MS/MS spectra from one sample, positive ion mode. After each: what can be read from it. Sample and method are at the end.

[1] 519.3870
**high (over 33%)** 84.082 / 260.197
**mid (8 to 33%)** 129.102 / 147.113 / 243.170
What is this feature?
Ion formula C24H51N6O6+; adduct and structure open. Class: Carboxylic acids and derivatives. tR 0.4 min.
Assigned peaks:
84.082 = C5H10N+
129.102 = C6H13N2O+
147.113 = C6H15N2O2+
243.170 = C12H23N2O3+
260.197 = C12H26N3O3+

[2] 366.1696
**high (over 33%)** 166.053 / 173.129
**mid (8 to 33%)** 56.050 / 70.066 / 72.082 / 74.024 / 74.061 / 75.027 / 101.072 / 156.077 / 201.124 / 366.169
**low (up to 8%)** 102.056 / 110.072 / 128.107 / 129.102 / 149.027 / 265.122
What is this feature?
C14H28N3O6S+; most likely C14H27N3O6S as [M+H]+. No structure assigned. Class: Polypeptides. tR 0.4 min.
Assigned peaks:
56.050 = C3H6N+
70.066 = C4H8N+
72.082 = C4H10N+
74.024 = C2H4NO2+
74.061 = C3H8NO+
75.027 = C3H7S+
101.072 = C4H9N2O+
102.056 = C4H8NO2+
110.072 = C5H8N3+
128.107 = C7H14NO+
129.102 = C6H13N2O+
149.027 = C5H9O3S+
156.077 = C6H10N3O2+
166.053 = C5H12NO3S+
173.129 = C8H17N2O2+
201.124 = C9H17N2O3+
265.122 = C10H21N2O4S+
366.169 = C14H28N3O6S+ (precursor)
Structure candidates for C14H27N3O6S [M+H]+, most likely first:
CC(C)C(NC(=O)C(N)C(C)O)C(=O)NC(CCS(C)=O)C(=O)O (in silico) 0.18
something else 0.82

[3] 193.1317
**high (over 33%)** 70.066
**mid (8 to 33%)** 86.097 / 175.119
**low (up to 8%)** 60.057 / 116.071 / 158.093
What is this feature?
Unknown. tR 0.4 min.

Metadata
Acquired on: Q Exactive Focus
Preparation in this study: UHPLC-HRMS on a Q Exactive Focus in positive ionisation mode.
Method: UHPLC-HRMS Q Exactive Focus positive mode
Run type: medium control
Project: PA M1 PA14 dataset workshop material
